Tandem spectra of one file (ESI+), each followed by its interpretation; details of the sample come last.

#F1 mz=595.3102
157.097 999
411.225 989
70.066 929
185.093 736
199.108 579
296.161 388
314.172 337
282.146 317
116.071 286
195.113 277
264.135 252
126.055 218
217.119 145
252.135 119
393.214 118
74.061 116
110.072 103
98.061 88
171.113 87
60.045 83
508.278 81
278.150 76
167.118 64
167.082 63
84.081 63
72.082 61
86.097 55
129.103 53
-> Ion C27H43N6O9+, likely [M+H]+ of C27H42N6O9; structure open. Likely class: Polypeptides. Confidence 0.99. RT = 460 s.
Fragment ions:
  60.045: C2H6NO+
  70.066: C4H8N+
  72.082: C4H10N+
  74.061: C3H8NO+
  84.081: C5H10N+
  86.097: C5H12N+
  98.061: C5H8NO+
  110.072: C5H8N3+
  116.071: C5H10NO2+
  126.055: C6H8NO2+
  129.103: C6H13N2O+
  157.097: C7H13N2O2+
  167.082: C8H11N2O2+
  167.118: C9H15N2O+
  171.113: C8H15N2O2+
  185.093: C8H13N2O3+
  195.113: C10H15N2O2+
  199.108: C9H15N2O3+
  217.119: C9H17N2O4+
  252.135: C12H18N3O3+
  264.135: C13H18N3O3+
  278.150: C14H20N3O3+
  282.146: C13H20N3O4+
  296.161: C14H22N3O4+
  314.172: C14H24N3O5+
  411.225: C19H31N4O6+
  508.278: C24H38N5O7+
Structure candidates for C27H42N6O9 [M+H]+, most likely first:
  22% CC(O)C(NC(=O)C1CCCN1C(=O)C1CCCN1C(=O)C1CCCN1C(=O)C(N)CO)C(=O)N1CCCC1C(=O)O (in silico)
  78% not listed

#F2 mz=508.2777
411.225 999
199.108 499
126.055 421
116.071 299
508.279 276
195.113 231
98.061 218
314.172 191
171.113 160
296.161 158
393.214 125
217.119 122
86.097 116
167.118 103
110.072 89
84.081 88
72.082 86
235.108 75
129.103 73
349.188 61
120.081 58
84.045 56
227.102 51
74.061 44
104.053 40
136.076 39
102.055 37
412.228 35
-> Ion C24H38N5O7+, likely [M+H]+ of C24H37N5O7; structure open. Confidence 0.98. RT = 464 s.
Fragment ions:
  72.082: C4H10N+
  74.061: C3H8NO+
  84.045: C4H6NO+
  84.081: C5H10N+
  86.097: C5H12N+
  98.061: C5H8NO+
  110.072: C5H8N3+
  116.071: C5H10NO2+
  120.081: C8H10N+
  126.055: C6H8NO2+
  129.103: C6H13N2O+
  167.118: C9H15N2O+
  171.113: C8H15N2O2+
  195.113: C10H15N2O2+
  199.108: C9H15N2O3+
  217.119: C9H17N2O4+
  296.161: C14H22N3O4+
  314.172: C14H24N3O5+
  349.188: C17H25N4O4+
  393.214: C19H29N4O5+
  411.225: C19H31N4O6+
  508.279: precursor
Structure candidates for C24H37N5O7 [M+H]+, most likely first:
  13% CC(O)C(NC(=O)C1CCCN1C(=O)C1CCCN1C(=O)C1CCCN1)C(=O)N1CCCC1C(=O)O (in silico)
  10% CC(O)C(NC(=O)C1CCCN1C(=O)C1CCCN1)C(=O)N1CCCC1C(=O)N1CCCC1C(=O)O
  77% not listed

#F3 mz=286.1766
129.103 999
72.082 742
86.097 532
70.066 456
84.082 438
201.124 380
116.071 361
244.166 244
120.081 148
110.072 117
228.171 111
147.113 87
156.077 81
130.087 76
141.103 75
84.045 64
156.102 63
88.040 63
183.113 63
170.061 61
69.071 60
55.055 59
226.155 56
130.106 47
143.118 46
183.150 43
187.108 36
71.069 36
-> Ion C13H24N3O4+, likely [M+H]+ of C13H23N3O4; structure open. Confidence 0.97. RT = 468 s.
Fragment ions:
  55.055: C4H7+
  69.071: C5H9+
  70.066: C4H8N+
  72.082: C4H10N+
  84.045: C4H6NO+
  84.082: C5H10N+
  86.097: C5H12N+
  88.040: C3H6NO2+
  110.072: C5H8N3+
  116.071: C5H10NO2+
  120.081: C8H10N+
  129.103: C6H13N2O+
  130.087: C6H12NO2+
  141.103: C7H13N2O+
  143.118: C7H15N2O+
  147.113: C6H15N2O2+
  156.077: C6H10N3O2+
  156.102: C8H14NO2+
  183.113: C9H15N2O2+
  183.150: C10H19N2O+
  201.124: C9H17N2O3+
  226.155: C11H20N3O2+
  228.171: C11H22N3O2+
  244.166: C11H22N3O3+

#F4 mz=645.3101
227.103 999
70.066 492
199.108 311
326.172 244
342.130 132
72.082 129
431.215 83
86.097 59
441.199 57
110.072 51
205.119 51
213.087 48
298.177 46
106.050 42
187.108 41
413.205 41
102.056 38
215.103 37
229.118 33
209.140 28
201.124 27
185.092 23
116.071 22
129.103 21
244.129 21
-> Ion C27H45N6O12+, likely [M+H]+ of C27H44N6O12; structure open. Confidence 1.00. RT = 472 s.
Fragment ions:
  70.066: C4H8N+
  72.082: C4H10N+
  86.097: C5H12N+
  106.050: C3H8NO3+
  110.072: C5H8N3+
  187.108: C8H15N2O3+
  199.108: C9H15N2O3+
  205.119: C8H17N2O4+
  213.087: C9H13N2O4+
  298.177: C14H24N3O4+
  326.172: C15H24N3O5+

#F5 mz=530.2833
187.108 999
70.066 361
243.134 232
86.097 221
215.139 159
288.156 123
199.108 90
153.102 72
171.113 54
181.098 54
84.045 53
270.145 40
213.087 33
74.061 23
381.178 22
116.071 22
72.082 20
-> Composition C23H40N5O9+; not identified further. Confidence 1.00. RT = 473 s.
Fragment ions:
  70.066: C4H8N+
  84.045: C4H6NO+
  86.097: C5H12N+
  153.102: C8H13N2O+
  171.113: C8H15N2O2+
  181.098: C9H13N2O2+
  187.108: C8H15N2O3+
  199.108: C9H15N2O3+
  215.139: C10H19N2O3+
  243.134: C11H19N2O4+
  270.145: C12H20N3O4+
  288.156: C12H22N3O5+

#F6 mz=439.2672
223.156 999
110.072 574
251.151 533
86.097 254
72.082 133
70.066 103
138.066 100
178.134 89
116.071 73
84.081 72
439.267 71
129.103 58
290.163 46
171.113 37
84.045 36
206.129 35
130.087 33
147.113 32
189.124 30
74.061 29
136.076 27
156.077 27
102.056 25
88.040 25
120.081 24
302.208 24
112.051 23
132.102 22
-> Ion C20H35N6O5+, likely [M+H]+ of C20H34N6O5; structure open. Confidence 0.97. RT = 477 s.
Fragment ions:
  70.066: C4H8N+
  72.082: C4H10N+
  84.081: C5H10N+
  86.097: C5H12N+
  110.072: C5H8N3+
  116.071: C5H10NO2+
  129.103: C6H13N2O+
  138.066: C6H8N3O+
  178.134: C10H16N3+
  251.151: C12H19N4O2+
  290.163: C14H20N5O2+
  439.267: precursor

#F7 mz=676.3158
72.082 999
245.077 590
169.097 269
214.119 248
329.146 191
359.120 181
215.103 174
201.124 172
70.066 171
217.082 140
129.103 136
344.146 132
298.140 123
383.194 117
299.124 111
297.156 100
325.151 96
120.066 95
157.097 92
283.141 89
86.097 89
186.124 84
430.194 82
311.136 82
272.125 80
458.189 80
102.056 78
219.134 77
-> Ion C27H46N7O13+, likely [M+H]+ of C27H45N7O13; structure open. Confidence 0.98. RT = 484 s.
Fragment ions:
  70.066: C4H8N+
  72.082: C4H10N+
  86.097: C5H12N+
  102.056: C4H8NO2+
  120.066: C4H10NO3+
  129.103: C6H13N2O+
  157.097: C7H13N2O2+
  169.097: C8H13N2O2+
  186.124: C8H16N3O2+
  201.124: C9H17N2O3+
  214.119: C9H16N3O3+
  215.103: C9H15N2O4+
  217.082: C8H13N2O5+
  219.134: C9H19N2O4+
  245.077: C9H13N2O6+
  272.125: C11H18N3O5+
  298.140: C13H20N3O5+
  299.124: C13H19N2O6+

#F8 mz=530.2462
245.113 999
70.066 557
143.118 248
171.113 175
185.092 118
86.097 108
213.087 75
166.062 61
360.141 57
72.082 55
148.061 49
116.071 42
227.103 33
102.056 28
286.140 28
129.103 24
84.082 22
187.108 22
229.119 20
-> Ion C22H36N5O10+, likely [M+H]+ of C22H35N5O10; structure open. Confidence 1.00. RT = 485 s.
Fragment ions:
  70.066: C4H8N+
  72.082: C4H10N+
  86.097: C5H12N+
  116.071: C5H10NO2+
  143.118: C7H15N2O+
  148.061: C5H10NO4+
  166.062: C7H8N3O2+
  171.113: C8H15N2O2+
  185.092: C8H13N2O3+
  213.087: C9H13N2O4+
  245.113: C10H17N2O5+
  360.141: C14H22N3O8+

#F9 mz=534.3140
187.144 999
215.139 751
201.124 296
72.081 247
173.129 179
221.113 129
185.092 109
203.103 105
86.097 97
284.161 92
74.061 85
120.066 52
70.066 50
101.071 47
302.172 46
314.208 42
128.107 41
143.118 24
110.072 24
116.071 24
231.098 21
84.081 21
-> Ion C23H44N5O9+, likely [M+H]+ of C23H43N5O9; structure open. Confidence 0.98. RT = 488 s.
Fragment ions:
  70.066: C4H8N+
  72.081: C4H10N+
  74.061: C3H8NO+
  86.097: C5H12N+
  101.071: C4H9N2O+
  120.066: C4H10NO3+
  128.107: C7H14NO+
  173.129: C8H17N2O2+
  185.092: C8H13N2O3+
  187.144: C9H19N2O2+
  201.124: C9H17N2O3+
  203.103: C8H15N2O4+
  215.139: C10H19N2O3+
  221.113: C8H17N2O5+
  284.161: C13H22N3O4+
  302.172: C13H24N3O5+
  314.208: C15H28N3O4+

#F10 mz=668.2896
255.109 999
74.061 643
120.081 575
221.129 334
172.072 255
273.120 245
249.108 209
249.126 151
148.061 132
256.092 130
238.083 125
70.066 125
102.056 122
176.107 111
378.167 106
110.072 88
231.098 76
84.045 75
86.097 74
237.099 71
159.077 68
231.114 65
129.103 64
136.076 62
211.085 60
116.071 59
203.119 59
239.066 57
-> Ion C28H42N7O12+, likely [M+H]+ of C28H41N7O12; structure open. Confidence 1.00. RT = 488 s.
Fragment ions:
  70.066: C4H8N+
  74.061: C3H8NO+
  84.045: C4H6NO+
  86.097: C5H12N+
  102.056: C4H8NO2+
  110.072: C5H8N3+
  116.071: C5H10NO2+
  120.081: C8H10N+
  129.103: C6H13N2O+
  136.076: C8H10NO+
  148.061: C5H10NO4+
  159.077: C6H11N2O3+
  172.072: C6H10N3O3+
  176.107: C11H14NO+
  203.119: C12H15N2O+
  221.129: C12H17N2O2+
  231.114: C13H15N2O2+
  238.083: C10H12N3O4+
  249.126: C16H15N3+•
  378.167: C18H24N3O6+

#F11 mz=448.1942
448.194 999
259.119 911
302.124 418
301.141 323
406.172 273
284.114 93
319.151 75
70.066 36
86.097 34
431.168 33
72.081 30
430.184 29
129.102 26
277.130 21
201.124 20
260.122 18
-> Ion C19H26N7O6+, likely [M+H]+ of C19H25N7O6; structure open. Confidence 0.97. RT = 490 s.
Fragment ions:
  302.124: C11H18N4O6+•
  319.151: C14H19N6O3+
  406.172: C18H24N5O6+
  448.194: precursor
Structure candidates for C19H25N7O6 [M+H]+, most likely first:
  14% NC1=NC2NCC(CNc3ccc(C(=O)NC(CCC(=O)O)C(=O)O)cc3)NC2C(=O)N1
  3% NC1(CNc2ccc(C(=O)NC(CCC(=O)O)C(=O)O)cc2)NC(=O)C2=C(NCCN2)N1
  83% not listed

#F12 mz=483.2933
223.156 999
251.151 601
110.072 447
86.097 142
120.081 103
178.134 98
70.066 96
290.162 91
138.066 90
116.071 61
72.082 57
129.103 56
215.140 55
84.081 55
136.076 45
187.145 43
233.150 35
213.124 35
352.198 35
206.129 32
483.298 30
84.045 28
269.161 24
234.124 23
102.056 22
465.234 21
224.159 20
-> Ion C22H39N6O6+, likely [M+H]+ of C22H38N6O6; structure open. Confidence 0.99. RT = 491 s.
Fragment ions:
  70.066: C4H8N+
  72.082: C4H10N+
  84.081: C5H10N+
  86.097: C5H12N+
  110.072: C5H8N3+
  116.071: C5H10NO2+
  120.081: C8H10N+
  129.103: C6H13N2O+
  136.076: C8H10NO+
  138.066: C6H8N3O+
  178.134: C10H16N3+
  187.145: C9H19N2O2+
  215.140: C10H19N2O3+
  483.298: precursor

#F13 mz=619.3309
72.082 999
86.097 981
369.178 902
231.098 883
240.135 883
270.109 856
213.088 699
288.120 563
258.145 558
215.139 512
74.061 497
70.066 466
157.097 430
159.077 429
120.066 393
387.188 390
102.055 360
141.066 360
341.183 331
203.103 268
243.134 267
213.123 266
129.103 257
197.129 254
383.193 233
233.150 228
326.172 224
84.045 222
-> Ion C26H47N6O11+, likely [M+H]+ of C26H46N6O11; structure open. Likely class: Polypeptides. Confidence 0.99. RT = 493 s.
Fragment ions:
  70.066: C4H8N+
  72.082: C4H10N+
  74.061: C3H8NO+
  84.045: C4H6NO+
  86.097: C5H12N+
  102.055: C4H8NO2+
  120.066: C4H10NO3+
  129.103: C6H13N2O+
  141.066: C6H9N2O2+
  157.097: C7H13N2O2+
  159.077: C6H11N2O3+
  197.129: C10H17N2O2+
  203.103: C8H15N2O4+
  213.088: C9H13N2O4+
  213.123: C8H15N5O2+•
  215.139: C10H19N2O3+
  231.098: C9H15N2O5+
  233.150: C10H21N2O4+
  240.135: C11H18N3O3+
  243.134: C11H19N2O4+
  258.145: C11H20N3O4+
  270.109: C11H16N3O5+
  288.120: C11H18N3O6+
  326.172: C15H24N3O5+

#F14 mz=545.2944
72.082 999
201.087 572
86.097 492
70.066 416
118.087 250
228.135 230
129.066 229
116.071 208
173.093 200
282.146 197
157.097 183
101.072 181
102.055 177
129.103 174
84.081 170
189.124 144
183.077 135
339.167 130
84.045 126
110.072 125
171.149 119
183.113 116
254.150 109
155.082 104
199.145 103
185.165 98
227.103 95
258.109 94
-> Ion C23H41N6O9+, likely [M+H]+ of C23H40N6O9; structure open. Confidence 0.94. RT = 494 s.
Fragment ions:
  70.066: C4H8N+
  72.082: C4H10N+
  84.045: C4H6NO+
  84.081: C5H10N+
  86.097: C5H12N+
  101.072: C4H9N2O+
  102.055: C4H8NO2+
  110.072: C5H8N3+
  116.071: C5H10NO2+
  118.087: C5H12NO2+
  129.066: C5H9N2O2+
  129.103: C6H13N2O+
  155.082: C7H11N2O2+
  157.097: C7H13N2O2+
  171.149: C9H19N2O+
  173.093: C7H13N2O3+
  183.077: C8H11N2O3+
  183.113: C9H15N2O2+
  185.165: C10H21N2O+
  189.124: C8H17N2O3+
  199.145: C10H19N2O2+
  201.087: C8H13N2O4+
  227.103: C10H15N2O4+
  228.135: C10H18N3O3+
  254.150: C12H20N3O3+
  258.109: C10H16N3O5+
  282.146: C13H20N3O4+

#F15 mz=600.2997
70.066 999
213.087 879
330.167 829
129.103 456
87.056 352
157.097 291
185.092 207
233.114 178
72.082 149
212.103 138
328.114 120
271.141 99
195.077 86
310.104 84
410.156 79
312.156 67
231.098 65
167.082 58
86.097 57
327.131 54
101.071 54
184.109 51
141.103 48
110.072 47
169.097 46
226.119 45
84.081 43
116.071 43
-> Composition C25H42N7O10+; not identified further. Another ion of the same compound would help confirm this. Confidence 0.94. RT = 495 s.
Fragment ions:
  70.066: C4H8N+
  72.082: C4H10N+
  84.081: C5H10N+
  86.097: C5H12N+
  87.056: C3H7N2O+
  101.071: C4H9N2O+
  110.072: C5H8N3+
  116.071: C5H10NO2+
  129.103: C6H13N2O+
  141.103: C7H13N2O+
  157.097: C7H13N2O2+
  167.082: C8H11N2O2+
  169.097: C8H13N2O2+
  184.109: C8H14N3O2+
  185.092: C8H13N2O3+
  195.077: C9H11N2O3+
  212.103: C9H14N3O3+
  213.087: C9H13N2O4+
  226.119: C10H16N3O3+
  231.098: C9H15N2O5+
  233.114: C9H17N2O5+
  310.104: C13H16N3O6+
  312.156: C14H22N3O5+
  330.167: C14H24N3O6+

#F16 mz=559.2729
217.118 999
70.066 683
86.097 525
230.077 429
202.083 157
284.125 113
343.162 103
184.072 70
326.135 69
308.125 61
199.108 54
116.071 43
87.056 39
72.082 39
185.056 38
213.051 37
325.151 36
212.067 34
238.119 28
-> Ion C23H39N6O10+, likely [M+H]+ of C23H38N6O10; structure open. Confidence 0.99. RT = 496 s.
Fragment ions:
  70.066: C4H8N+
  86.097: C5H12N+
  116.071: C5H10NO2+
  184.072: C7H10N3O3+
  199.108: C9H15N2O3+
  202.083: C7H12N3O4+
  217.118: C9H17N2O4+
  230.077: C8H12N3O5+
  284.125: C12H18N3O5+
  308.125: C14H18N3O5+
  326.135: C14H20N3O6+

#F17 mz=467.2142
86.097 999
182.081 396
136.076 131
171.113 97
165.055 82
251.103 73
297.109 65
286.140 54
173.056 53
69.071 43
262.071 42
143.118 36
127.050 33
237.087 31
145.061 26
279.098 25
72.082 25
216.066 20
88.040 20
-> Ion C21H31N4O8+, likely [M+H]+ of C21H30N4O8; structure open. Confidence 0.99. RT = 497 s.
Fragment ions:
  69.071: C5H9+
  86.097: C5H12N+
  136.076: C8H10NO+
  165.055: C9H9O3+
  171.113: C8H15N2O2+
  173.056: C6H9N2O4+
  182.081: C9H12NO3+
  251.103: C12H15N2O4+
  262.071: C13H12NO5+
  286.140: C12H20N3O5+
  297.109: C13H17N2O6+
Structure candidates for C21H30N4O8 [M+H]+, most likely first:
  17% CCC(C)C(N)C(=O)NCC(=O)NC(CC(=O)O)C(=O)NC(Cc1ccc(O)cc1)C(=O)O (in silico)
  83% not listed

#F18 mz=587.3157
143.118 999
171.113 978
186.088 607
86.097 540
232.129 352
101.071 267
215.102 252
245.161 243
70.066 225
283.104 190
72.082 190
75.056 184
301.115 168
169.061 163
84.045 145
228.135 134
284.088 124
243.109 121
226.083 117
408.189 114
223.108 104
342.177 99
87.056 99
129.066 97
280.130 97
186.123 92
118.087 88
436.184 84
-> Ion C24H43N8O9+, likely [M+H]+ of C24H42N8O9; structure open. Confidence 0.93. RT = 500 s.
Fragment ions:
  70.066: C4H8N+
  72.082: C4H10N+
  75.056: C2H7N2O+
  84.045: C4H6NO+
  86.097: C5H12N+
  87.056: C3H7N2O+
  101.071: C4H9N2O+
  118.087: C5H12NO2+
  129.066: C5H9N2O2+
  143.118: C7H15N2O+
  169.061: C7H9N2O3+
  171.113: C8H15N2O2+
  186.088: C7H12N3O3+
  215.102: C7H13N5O3+•
  223.108: C11H15N2O3+
  226.083: C9H12N3O4+
  228.135: C10H18N3O3+
  232.129: C9H18N3O4+
  245.161: C10H21N4O3+
  280.130: C13H18N3O4+
  284.088: C11H14N3O6+
  301.115: C11H17N4O6+
  408.189: C18H26N5O6+

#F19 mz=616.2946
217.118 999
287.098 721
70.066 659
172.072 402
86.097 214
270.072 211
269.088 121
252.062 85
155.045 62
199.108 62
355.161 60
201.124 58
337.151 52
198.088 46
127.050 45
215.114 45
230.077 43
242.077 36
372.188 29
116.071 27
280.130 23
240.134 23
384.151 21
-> Ion C25H42N7O11+, likely [M+H]+ of C25H41N7O11; structure open. Confidence 0.93. RT = 500 s.
Fragment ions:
  70.066: C4H8N+
  86.097: C5H12N+
  127.050: C5H7N2O2+
  155.045: C6H7N2O3+
  172.072: C6H10N3O3+
  198.088: C8H12N3O3+
  199.108: C9H15N2O3+
  201.124: C9H17N2O3+
  215.114: C8H15N4O3+

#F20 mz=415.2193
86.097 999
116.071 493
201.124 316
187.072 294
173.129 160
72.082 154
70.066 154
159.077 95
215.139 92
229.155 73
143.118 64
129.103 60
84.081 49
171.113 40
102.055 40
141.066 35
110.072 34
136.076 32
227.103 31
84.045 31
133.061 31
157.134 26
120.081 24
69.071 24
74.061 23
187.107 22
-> Ion C18H31N4O7+, likely [M+H]+ of C18H30N4O7; structure open. Confidence 0.97. RT = 503 s.
Fragment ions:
  70.066: C4H8N+
  72.082: C4H10N+
  84.081: C5H10N+
  86.097: C5H12N+
  116.071: C5H10NO2+
  129.103: C6H13N2O+
  143.118: C7H15N2O+
  159.077: C6H11N2O3+
  171.113: C8H15N2O2+
  173.129: C8H17N2O2+
  187.072: C7H11N2O4+
  201.124: C9H17N2O3+
  215.139: C10H19N2O3+
  229.155: C11H21N2O3+

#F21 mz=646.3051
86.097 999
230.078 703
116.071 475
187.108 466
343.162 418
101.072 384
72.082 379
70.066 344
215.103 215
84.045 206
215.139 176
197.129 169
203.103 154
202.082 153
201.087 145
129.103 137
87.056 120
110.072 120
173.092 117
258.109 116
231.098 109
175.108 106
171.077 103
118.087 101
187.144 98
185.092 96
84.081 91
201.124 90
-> Ion C26H44N7O12+, likely [M+H]+ of C26H43N7O12; structure open. Likely class: Carboxylic acids and derivatives. Confidence 0.91. RT = 503 s.
Fragment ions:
  70.066: C4H8N+
  72.082: C4H10N+
  84.045: C4H6NO+
  84.081: C5H10N+
  86.097: C5H12N+
  87.056: C3H7N2O+
  101.072: C4H9N2O+
  110.072: C5H8N3+
  116.071: C5H10NO2+
  118.087: C5H12NO2+
  129.103: C6H13N2O+
  171.077: C7H11N2O3+
  173.092: C7H13N2O3+
  175.108: C7H15N2O3+
  185.092: C8H13N2O3+
  187.108: C8H15N2O3+
  197.129: C10H17N2O2+
  201.087: C8H13N2O4+
  201.124: C9H17N2O3+
  202.082: C7H12N3O4+
  203.103: C8H15N2O4+
  215.103: C9H15N2O4+
  215.139: C10H19N2O3+
  230.078: C8H12N3O5+
  231.098: C9H15N2O5+
  258.109: C10H16N3O5+

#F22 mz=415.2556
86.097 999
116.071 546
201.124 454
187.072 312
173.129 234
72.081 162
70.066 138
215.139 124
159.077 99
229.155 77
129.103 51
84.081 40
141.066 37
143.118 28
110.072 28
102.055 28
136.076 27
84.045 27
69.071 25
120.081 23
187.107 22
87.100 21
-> Ion C19H35N4O6+, likely [M+H]+ of C19H34N4O6; structure open. Confidence 0.99. RT = 504 s.
Fragment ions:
  70.066: C4H8N+
  72.081: C4H10N+
  86.097: C5H12N+
  116.071: C5H10NO2+
  129.103: C6H13N2O+
  159.077: C6H11N2O3+
  173.129: C8H17N2O2+
  187.072: C7H11N2O4+
  201.124: C9H17N2O3+
  215.139: C10H19N2O3+
  229.155: C11H21N2O3+

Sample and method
Species: Mus musculus
Instrument: Q-Exactive
Study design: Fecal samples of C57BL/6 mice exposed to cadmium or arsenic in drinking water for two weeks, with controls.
Medium: drinking water
Material: feces
Strain: C57BL/6
Method: nanoLC Q-Exactive positive DDA
Time: 2 weeks exposure
Data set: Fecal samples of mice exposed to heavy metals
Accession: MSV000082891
